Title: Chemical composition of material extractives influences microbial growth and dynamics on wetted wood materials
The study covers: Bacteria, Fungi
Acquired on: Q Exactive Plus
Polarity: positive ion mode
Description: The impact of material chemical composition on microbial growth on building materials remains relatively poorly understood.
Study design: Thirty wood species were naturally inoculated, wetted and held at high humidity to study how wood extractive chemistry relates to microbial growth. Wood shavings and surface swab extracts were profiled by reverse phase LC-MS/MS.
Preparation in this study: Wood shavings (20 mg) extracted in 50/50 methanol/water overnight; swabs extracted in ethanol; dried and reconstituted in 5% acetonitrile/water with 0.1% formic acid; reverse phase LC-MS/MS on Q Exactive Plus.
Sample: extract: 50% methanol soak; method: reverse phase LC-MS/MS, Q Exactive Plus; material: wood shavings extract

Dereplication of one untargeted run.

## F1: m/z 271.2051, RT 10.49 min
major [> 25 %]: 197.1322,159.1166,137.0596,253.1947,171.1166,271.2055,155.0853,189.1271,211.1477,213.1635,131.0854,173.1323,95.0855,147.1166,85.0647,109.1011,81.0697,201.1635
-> Ion formula C19H27O+; adduct and structure open. Class: Steroids and steroid derivatives. Estimated probability 1.00.
Candidates for C19H28O2 [M+H-H2O]+, with the chance of each: CC12C=CC3C(CCC4CC(=O)CCC43C)C1CCC2O: 0.30; CC(=O)C1CCC2C1CCC1C3CCC(O)CC3=CCC12: 0.05; CC12CCC3C(CC=C4CCC(O)CC43C)C1CCC2=O: 0.04; not listed: 0.61
Peak assignments: 271.2055: C19H27O+ precursor; 253.1947: C19H25+; 213.1635: C16H21+; 211.1477: C16H19+; 201.1635: C15H21+; 197.1322: C15H17+; 189.1271: C13H17O+; 173.1323: C13H17+; 171.1166: C13H15+; 159.1166: C12H15+; 155.0853: C12H11+; 147.1166: C11H15+; 131.0854: C10H11+; 109.1011: C8H13+; 95.0855: C7H11+; 85.0647: C5H9O+; 81.0697: C6H9+

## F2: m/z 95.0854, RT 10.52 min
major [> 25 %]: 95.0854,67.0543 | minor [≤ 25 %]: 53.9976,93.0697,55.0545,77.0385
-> Ion formula C7H11+; adduct and structure open. Estimated probability 0.99.
Peak assignments: 95.0854: C7H11+ precursor; 67.0543: C5H7+; 55.0545: C4H7+

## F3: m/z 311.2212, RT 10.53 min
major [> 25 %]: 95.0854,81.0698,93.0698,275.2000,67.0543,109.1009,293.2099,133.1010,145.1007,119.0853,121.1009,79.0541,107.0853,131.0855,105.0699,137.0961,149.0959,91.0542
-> Ion formula C18H31O4+; adduct and structure open. Estimated probability 0.92.
Peak assignments: 293.2099: C18H29O3+; 275.2000: C18H27O2+; 149.0959: C10H13O+; 145.1007: C11H13+; 137.0961: C9H13O+; 133.1010: C10H13+; 131.0855: C10H11+; 121.1009: C9H13+; 119.0853: C9H11+; 109.1009: C8H13+; 107.0853: C8H11+; 105.0699: C8H9+; 95.0854: C7H11+; 93.0698: C7H9+; 91.0542: C7H7+; 81.0698: C6H9+; 79.0541: C6H7+; 67.0543: C5H7+

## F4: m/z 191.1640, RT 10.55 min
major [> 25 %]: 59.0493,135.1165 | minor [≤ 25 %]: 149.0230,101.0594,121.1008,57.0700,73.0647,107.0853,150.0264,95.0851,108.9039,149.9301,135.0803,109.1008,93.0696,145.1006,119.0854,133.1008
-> C10H23O3+; most likely C10H22O3 as [M+H]+. No structure assigned. Estimated probability 0.91.
Candidates for C10H22O3 [M+H]+, with the chance of each: 1-(1-butoxypropan-2-yloxy)propan-2-ol, CCCCOCC(C)OCC(C)O: 0.17; 3-(3-butoxypropoxy)propan-1-ol, CCCCOCCCOCCCO (in silico): 0.03; not listed: 0.80
Peak assignments: 121.1008: C9H13+; 109.1008: C8H13+; 107.0853: C8H11+; 101.0594: C5H9O2+; 95.0851: C7H11+; 73.0647: C4H9O+; 59.0493: C3H7O+; 57.0700: C4H9+

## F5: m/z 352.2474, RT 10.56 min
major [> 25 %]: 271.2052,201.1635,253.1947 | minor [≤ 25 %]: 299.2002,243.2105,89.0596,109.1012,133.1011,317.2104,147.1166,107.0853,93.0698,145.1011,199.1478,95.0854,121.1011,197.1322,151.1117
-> C20H34NO4+; most likely C20H30O4 as [M+NH4]+. No structure assigned. Estimated probability 0.97.
Candidates for C20H30O4 [M+NH4]+, with the chance of each: CC12CCC3(C1)C(=O)CC1C(C)(C(=O)O)CCCC1(C)C3C(O)C2: 0.06; CC12CCOC1C1C(=O)CC3C(C)(C(=O)O)CCCC3(C)C1CC2: 0.05; not listed: 0.89
Peak assignments: 317.2104: C20H29O3+; 299.2002: C20H27O2+; 271.2052: C19H27O+; 253.1947: C19H25+; 243.2105: C18H27+; 201.1635: C15H21+; 151.1117: C10H15O+; 147.1166: C11H15+; 145.1011: C11H13+; 133.1011: C10H13+; 121.1011: C9H13+; 109.1012: C8H13+; 107.0853: C8H11+; 95.0854: C7H11+; 93.0698: C7H9+

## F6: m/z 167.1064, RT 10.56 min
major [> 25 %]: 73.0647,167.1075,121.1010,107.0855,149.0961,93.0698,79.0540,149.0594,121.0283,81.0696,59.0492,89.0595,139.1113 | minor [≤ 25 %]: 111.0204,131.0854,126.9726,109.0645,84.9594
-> Ion formula C10H15O2+; adduct and structure open. Estimated probability 1.00.
Peak assignments: 167.1075: C10H15O2+ precursor; 149.0961: C10H13O+; 139.1113: C9H15O+; 131.0854: C10H11+; 121.1010: C9H13+; 109.0645: C7H9O+; 107.0855: C8H11+; 93.0698: C7H9+; 81.0696: C6H9+; 79.0540: C6H7+; 73.0647: C4H9O+; 59.0492: C3H7O+

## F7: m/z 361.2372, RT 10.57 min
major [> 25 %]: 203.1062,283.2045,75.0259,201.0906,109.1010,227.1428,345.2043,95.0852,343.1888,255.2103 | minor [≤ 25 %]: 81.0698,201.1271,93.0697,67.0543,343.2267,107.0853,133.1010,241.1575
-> C22H33O4+; most likely C22H32O4 as [M+H]+. No structure assigned. Estimated probability 0.92.
Peak assignments: 345.2043: C21H29O4+; 343.2267: C22H31O3+; 283.2045: C20H27O+; 255.2103: C19H27+; 241.1575: C17H21O+; 227.1428: C16H19O+; 203.1062: C13H15O2+; 201.1271: C14H17O+; 201.0906: C13H13O2+; 133.1010: C10H13+; 109.1010: C8H13+; 107.0853: C8H11+; 95.0852: C7H11+; 93.0697: C7H9+; 81.0698: C6H9+; 67.0543: C5H7+

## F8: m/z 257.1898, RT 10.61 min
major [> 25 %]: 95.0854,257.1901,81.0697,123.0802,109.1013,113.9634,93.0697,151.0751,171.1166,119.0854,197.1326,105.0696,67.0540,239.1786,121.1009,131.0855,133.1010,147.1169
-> Ion formula C18H25O+; adduct and structure open. Estimated probability 0.99.
Peak assignments: 257.1901: C18H25O+ precursor; 239.1786: C18H23+; 197.1326: C15H17+; 171.1166: C13H15+; 147.1169: C11H15+; 133.1010: C10H13+; 131.0855: C10H11+; 123.0802: C8H11O+; 121.1009: C9H13+; 119.0854: C9H11+; 109.1013: C8H13+; 105.0696: C8H9+; 95.0854: C7H11+; 93.0697: C7H9+; 81.0697: C6H9+; 67.0540: C5H7+

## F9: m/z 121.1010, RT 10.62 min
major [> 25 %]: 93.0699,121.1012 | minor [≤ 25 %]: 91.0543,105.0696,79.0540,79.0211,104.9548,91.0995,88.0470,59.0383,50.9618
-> Ion formula C9H13+; adduct and structure open. Estimated probability 1.00.
Peak assignments: 121.1012: C9H13+ precursor; 105.0696: C8H9+; 93.0699: C7H9+; 91.0543: C7H7+; 79.0540: C6H7+

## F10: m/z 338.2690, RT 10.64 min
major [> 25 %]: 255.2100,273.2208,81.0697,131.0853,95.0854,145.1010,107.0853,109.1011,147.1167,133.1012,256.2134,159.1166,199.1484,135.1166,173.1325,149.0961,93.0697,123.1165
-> C20H36NO3+; most likely C20H32O3 as [M+NH4]+. No structure assigned. Estimated probability 0.93.
Peak assignments: 273.2208: C19H29O+; 255.2100: C19H27+; 173.1325: C13H17+; 159.1166: C12H15+; 149.0961: C10H13O+; 147.1167: C11H15+; 145.1010: C11H13+; 135.1166: C10H15+; 133.1012: C10H13+; 131.0853: C10H11+; 123.1165: C9H15+; 109.1011: C8H13+; 107.0853: C8H11+; 95.0854: C7H11+; 93.0697: C7H9+; 81.0697: C6H9+

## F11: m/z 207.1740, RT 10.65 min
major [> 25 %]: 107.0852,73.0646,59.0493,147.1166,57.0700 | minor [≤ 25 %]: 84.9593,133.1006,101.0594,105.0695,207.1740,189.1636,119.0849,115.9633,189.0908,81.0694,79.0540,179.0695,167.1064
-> Ion formula C14H23O+; adduct and structure open. Estimated probability 1.00.
Peak assignments: 207.1740: C14H23O+ precursor; 189.1636: C14H21+; 147.1166: C11H15+; 133.1006: C10H13+; 119.0849: C9H11+; 107.0852: C8H11+; 105.0695: C8H9+; 81.0694: C6H9+; 79.0540: C6H7+; 73.0646: C4H9O+; 59.0493: C3H7O+; 57.0700: C4H9+

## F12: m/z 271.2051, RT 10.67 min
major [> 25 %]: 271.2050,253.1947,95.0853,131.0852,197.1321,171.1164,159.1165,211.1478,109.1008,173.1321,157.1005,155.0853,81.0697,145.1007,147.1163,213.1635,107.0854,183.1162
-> Ion formula C19H27O+; adduct and structure open. Estimated probability 1.00.
Peak assignments: 271.2050: C19H27O+ precursor; 253.1947: C19H25+; 213.1635: C16H21+; 211.1478: C16H19+; 197.1321: C15H17+; 183.1162: C14H15+; 173.1321: C13H17+; 171.1164: C13H15+; 159.1165: C12H15+; 157.1005: C12H13+; 155.0853: C12H11+; 147.1163: C11H15+; 145.1007: C11H13+; 131.0852: C10H11+; 109.1008: C8H13+; 107.0854: C8H11+; 95.0853: C7H11+; 81.0697: C6H9+

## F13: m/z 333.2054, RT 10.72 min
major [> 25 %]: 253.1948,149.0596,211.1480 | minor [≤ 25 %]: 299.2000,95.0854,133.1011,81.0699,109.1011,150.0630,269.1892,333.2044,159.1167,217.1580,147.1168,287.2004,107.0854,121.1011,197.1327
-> Ion formula C20H29O4+; adduct and structure open. Estimated probability 1.00.
Peak assignments: 333.2044: C20H29O4+ precursor; 287.2004: C19H27O2+; 269.1892: C19H25O+; 253.1948: C19H25+; 217.1580: C15H21O+; 211.1480: C16H19+; 197.1327: C15H17+; 159.1167: C12H15+; 149.0596: C9H9O2+; 147.1168: C11H15+; 133.1011: C10H13+; 121.1011: C9H13+; 109.1011: C8H13+; 107.0854: C8H11+; 95.0854: C7H11+; 81.0699: C6H9+

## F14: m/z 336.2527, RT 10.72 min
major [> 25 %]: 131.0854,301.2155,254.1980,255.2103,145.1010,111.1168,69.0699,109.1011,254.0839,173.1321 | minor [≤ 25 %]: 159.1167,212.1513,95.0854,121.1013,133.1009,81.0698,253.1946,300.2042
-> C20H34NO3+; most likely C20H30O3 as [M+NH4]+. No structure assigned. Estimated probability 0.96.
Peak assignments: 301.2155: C20H29O2+; 255.2103: C19H27+; 253.1946: C19H25+; 173.1321: C13H17+; 159.1167: C12H15+; 145.1010: C11H13+; 133.1009: C10H13+; 131.0854: C10H11+; 121.1013: C9H13+; 111.1168: C8H15+; 109.1011: C8H13+; 95.0854: C7H11+; 81.0698: C6H9+; 69.0699: C5H9+

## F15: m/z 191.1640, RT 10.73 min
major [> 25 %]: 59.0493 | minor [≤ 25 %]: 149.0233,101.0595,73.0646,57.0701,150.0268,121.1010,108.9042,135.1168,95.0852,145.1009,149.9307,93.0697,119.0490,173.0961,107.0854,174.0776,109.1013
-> C10H23O3+; most likely C10H22O3 as [M+H]+. No structure assigned. Estimated probability 0.94.
Candidates for C10H22O3 [M+H]+, with the chance of each: 1-(1-butoxypropan-2-yloxy)propan-2-ol, CCCCOCC(C)OCC(C)O: 0.17; 3-(3-butoxypropoxy)propan-1-ol, CCCCOCCCOCCCO (in silico): 0.03; not listed: 0.80
Peak assignments: 121.1010: C9H13+; 101.0595: C5H9O2+; 95.0852: C7H11+; 73.0646: C4H9O+; 59.0493: C3H7O+; 57.0701: C4H9+

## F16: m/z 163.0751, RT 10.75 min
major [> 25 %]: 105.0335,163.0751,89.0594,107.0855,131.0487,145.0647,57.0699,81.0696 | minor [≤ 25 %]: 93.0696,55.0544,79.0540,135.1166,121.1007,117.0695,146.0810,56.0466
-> Ion formula C10H11O2+; adduct and structure open. Estimated probability 1.00.
Peak assignments: 163.0751: C10H11O2+ precursor; 145.0647: C10H9O+; 131.0487: C9H7O+; 117.0695: C9H9+; 107.0855: C8H11+; 105.0335: C7H5O+; 93.0696: C7H9+; 81.0696: C6H9+; 79.0540: C6H7+; 55.0544: C4H7+

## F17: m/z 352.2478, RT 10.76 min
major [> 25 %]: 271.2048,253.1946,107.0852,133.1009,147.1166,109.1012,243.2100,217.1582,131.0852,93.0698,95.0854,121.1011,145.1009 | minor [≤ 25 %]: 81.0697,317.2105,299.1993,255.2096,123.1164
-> C20H34NO4+; most likely C20H30O4 as [M+NH4]+. No structure assigned. Estimated probability 0.94.
Peak assignments: 317.2105: C20H29O3+; 299.1993: C20H27O2+; 271.2048: C19H27O+; 255.2096: C19H27+; 253.1946: C19H25+; 243.2100: C18H27+; 217.1582: C15H21O+; 147.1166: C11H15+; 145.1009: C11H13+; 133.1009: C10H13+; 131.0852: C10H11+; 123.1164: C9H15+; 121.1011: C9H13+; 109.1012: C8H13+; 107.0852: C8H11+; 95.0854: C7H11+; 93.0698: C7H9+; 81.0697: C6H9+

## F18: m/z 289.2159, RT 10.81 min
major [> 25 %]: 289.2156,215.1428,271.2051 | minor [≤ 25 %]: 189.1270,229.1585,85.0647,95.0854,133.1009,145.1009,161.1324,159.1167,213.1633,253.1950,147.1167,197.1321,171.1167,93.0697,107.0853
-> Ion formula C19H29O2+; adduct and structure open. Estimated probability 1.00.
Peak assignments: 289.2156: C19H29O2+ precursor; 271.2051: C19H27O+; 253.1950: C19H25+; 229.1585: C16H21O+; 215.1428: C15H19O+; 213.1633: C16H21+; 189.1270: C13H17O+; 171.1167: C13H15+; 161.1324: C12H17+; 159.1167: C12H15+; 147.1167: C11H15+; 145.1009: C11H13+; 133.1009: C10H13+; 107.0853: C8H11+; 95.0854: C7H11+; 93.0697: C7H9+; 85.0647: C5H9O+

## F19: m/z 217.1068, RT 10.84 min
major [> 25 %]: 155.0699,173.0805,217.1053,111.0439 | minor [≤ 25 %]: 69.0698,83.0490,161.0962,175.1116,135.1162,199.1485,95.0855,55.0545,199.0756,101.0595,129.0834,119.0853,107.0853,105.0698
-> Ion formula C10H17O5+; adduct and structure open. Estimated probability 0.93.
Peak assignments: 217.1053: C10H17O5+ precursor; 173.0805: C8H13O4+; 155.0699: C8H11O3+; 119.0853: C9H11+; 111.0439: C6H7O2+; 107.0853: C8H11+; 105.0698: C8H9+; 101.0595: C5H9O2+; 95.0855: C7H11+; 83.0490: C5H7O+; 69.0698: C5H9+; 55.0545: C4H7+

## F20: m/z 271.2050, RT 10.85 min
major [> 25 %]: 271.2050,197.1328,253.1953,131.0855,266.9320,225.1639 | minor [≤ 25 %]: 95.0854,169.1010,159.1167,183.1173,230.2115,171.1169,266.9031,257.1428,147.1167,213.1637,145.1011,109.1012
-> Ion formula C19H27O+; adduct and structure open. Class: Prenol lipids. Estimated probability 1.00.
Peak assignments: 271.2050: C19H27O+ precursor; 253.1953: C19H25+; 225.1639: C17H21+; 213.1637: C16H21+; 197.1328: C15H17+; 183.1173: C14H15+; 171.1169: C13H15+; 169.1010: C13H13+; 159.1167: C12H15+; 147.1167: C11H15+; 145.1011: C11H13+; 131.0855: C10H11+; 109.1012: C8H13+; 95.0854: C7H11+

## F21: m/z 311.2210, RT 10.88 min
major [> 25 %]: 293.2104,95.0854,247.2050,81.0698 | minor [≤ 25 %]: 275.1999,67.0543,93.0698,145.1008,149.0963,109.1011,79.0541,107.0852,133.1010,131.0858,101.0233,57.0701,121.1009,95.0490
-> Ion formula C18H31O4+; adduct and structure open. Estimated probability 1.00.
Peak assignments: 293.2104: C18H29O3+; 275.1999: C18H27O2+; 247.2050: C17H27O+; 149.0963: C10H13O+; 145.1008: C11H13+; 133.1010: C10H13+; 131.0858: C10H11+; 121.1009: C9H13+; 109.1011: C8H13+; 107.0852: C8H11+; 101.0233: C4H5O3+; 95.0854: C7H11+; 95.0490: C6H7O+; 93.0698: C7H9+; 81.0698: C6H9+; 79.0541: C6H7+; 67.0543: C5H7+; 57.0701: C4H9+

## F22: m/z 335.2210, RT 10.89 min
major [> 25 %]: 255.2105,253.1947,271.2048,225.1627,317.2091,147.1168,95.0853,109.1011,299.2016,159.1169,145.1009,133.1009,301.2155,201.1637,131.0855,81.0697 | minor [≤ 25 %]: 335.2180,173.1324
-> C20H31O4+; most likely C20H30O4 as [M+H]+. No structure assigned. Estimated probability 0.96.
Peak assignments: 335.2180: C20H31O4+ precursor; 271.2048: C19H27O+; 255.2105: C19H27+; 253.1947: C19H25+; 225.1627: C17H21+; 201.1637: C15H21+; 173.1324: C13H17+; 159.1169: C12H15+; 147.1168: C11H15+; 145.1009: C11H13+; 133.1009: C10H13+; 131.0855: C10H11+; 109.1011: C8H13+; 95.0853: C7H11+; 81.0697: C6H9+

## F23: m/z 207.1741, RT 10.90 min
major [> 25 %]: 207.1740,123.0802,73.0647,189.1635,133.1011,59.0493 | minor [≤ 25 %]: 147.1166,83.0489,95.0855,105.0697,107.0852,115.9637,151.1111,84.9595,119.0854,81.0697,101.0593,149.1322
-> Ion formula C14H23O+; adduct and structure open. Estimated probability 1.00.
Peak assignments: 207.1740: C14H23O+ precursor; 189.1635: C14H21+; 151.1111: C10H15O+; 149.1322: C11H17+; 147.1166: C11H15+; 133.1011: C10H13+; 123.0802: C8H11O+; 119.0854: C9H11+; 107.0852: C8H11+; 105.0697: C8H9+; 95.0855: C7H11+; 83.0489: C5H7O+; 81.0697: C6H9+; 73.0647: C4H9O+; 59.0493: C3H7O+

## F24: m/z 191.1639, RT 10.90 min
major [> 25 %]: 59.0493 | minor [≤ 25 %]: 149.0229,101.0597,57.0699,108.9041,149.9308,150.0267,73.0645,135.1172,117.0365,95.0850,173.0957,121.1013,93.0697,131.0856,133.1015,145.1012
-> C10H23O3+; most likely C10H22O3 as [M+H]+. No structure assigned. Class: Organooxygen compounds. Estimated probability 0.96.
Candidates for C10H22O3 [M+H]+, with the chance of each: 1-(1-butoxypropan-2-yloxy)propan-2-ol, CCCCOCC(C)OCC(C)O: 0.17; 3-(3-butoxypropoxy)propan-1-ol, CCCCOCCCOCCCO (in silico): 0.03; not listed: 0.80
Peak assignments: 101.0597: C5H9O2+; 73.0645: C4H9O+; 59.0493: C3H7O+; 57.0699: C4H9+

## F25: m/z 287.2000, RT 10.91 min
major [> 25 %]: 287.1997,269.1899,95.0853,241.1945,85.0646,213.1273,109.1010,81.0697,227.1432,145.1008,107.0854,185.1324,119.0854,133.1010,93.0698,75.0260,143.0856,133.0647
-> Ion formula C19H27O2+; adduct and structure open. Estimated probability 1.00.
Peak assignments: 287.1997: C19H27O2+ precursor; 269.1899: C19H25O+; 241.1945: C18H25+; 227.1432: C16H19O+; 213.1273: C15H17O+; 185.1324: C14H17+; 145.1008: C11H13+; 143.0856: C11H11+; 133.1010: C10H13+; 133.0647: C9H9O+; 119.0854: C9H11+; 109.1010: C8H13+; 107.0854: C8H11+; 95.0853: C7H11+; 93.0698: C7H9+; 85.0646: C5H9O+; 81.0697: C6H9+

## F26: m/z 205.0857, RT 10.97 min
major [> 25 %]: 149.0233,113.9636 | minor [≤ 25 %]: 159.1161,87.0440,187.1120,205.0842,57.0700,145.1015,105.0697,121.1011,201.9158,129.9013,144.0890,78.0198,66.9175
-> Ion formula C12H13O3+; adduct and structure open. Estimated probability 0.95.
Candidates, with the chance of each: Diethyl phthalate, CCOC(=O)c1ccccc1C(=O)OCC as [M+H-H2O]+: 0.30; Monobutyl phthalate, CCCCOC(=O)c1ccccc1C(=O)O as [M+H-H2O]+: 0.09; c1ccc2c(c1)C1OC1COCC1OC21 as [M+H]+: 0.03; not listed: 0.58
Peak assignments: 205.0842: C12H13O3+ precursor; 149.0233: C8H5O3+; 121.1011: C9H13+; 105.0697: C8H9+; 87.0440: C4H7O2+; 57.0700: C4H9+

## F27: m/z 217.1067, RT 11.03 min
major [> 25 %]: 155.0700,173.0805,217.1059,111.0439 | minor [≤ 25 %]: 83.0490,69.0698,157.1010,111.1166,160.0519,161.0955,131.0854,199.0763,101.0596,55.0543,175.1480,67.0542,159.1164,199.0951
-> Ion formula C10H17O5+; adduct and structure open. Estimated probability 0.93.
Peak assignments: 217.1059: C10H17O5+ precursor; 173.0805: C8H13O4+; 155.0700: C8H11O3+; 111.1166: C8H15+; 111.0439: C6H7O2+; 101.0596: C5H9O2+; 83.0490: C5H7O+; 69.0698: C5H9+; 67.0542: C5H7+; 55.0543: C4H7+

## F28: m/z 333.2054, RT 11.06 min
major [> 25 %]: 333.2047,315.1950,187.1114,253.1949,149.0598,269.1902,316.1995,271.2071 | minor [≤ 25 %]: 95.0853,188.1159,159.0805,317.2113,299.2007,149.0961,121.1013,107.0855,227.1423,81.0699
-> Ion formula C20H29O4+; adduct and structure open. Estimated probability 0.99.
Peak assignments: 333.2047: C20H29O4+ precursor; 315.1950: C20H27O3+; 269.1902: C19H25O+; 253.1949: C19H25+; 227.1423: C16H19O+; 187.1114: C13H15O+; 159.0805: C11H11O+; 149.0961: C10H13O+; 149.0598: C9H9O2+; 121.1013: C9H13+; 107.0855: C8H11+; 95.0853: C7H11+; 81.0699: C6H9+

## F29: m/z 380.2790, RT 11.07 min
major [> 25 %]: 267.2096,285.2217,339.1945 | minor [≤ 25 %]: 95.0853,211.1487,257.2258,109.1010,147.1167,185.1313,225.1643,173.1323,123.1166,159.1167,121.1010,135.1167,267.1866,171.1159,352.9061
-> C22H38NO4+; most likely C22H34O4 as [M+NH4]+. No structure assigned. Class: Prenol lipids. Estimated probability 0.97.
Peak assignments: 285.2217: C20H29O+; 267.2096: C20H27+; 257.2258: C19H29+; 185.1313: C14H17+; 173.1323: C13H17+; 171.1159: C13H15+; 159.1167: C12H15+; 147.1167: C11H15+; 135.1167: C10H15+; 123.1166: C9H15+; 121.1010: C9H13+; 109.1010: C8H13+; 95.0853: C7H11+
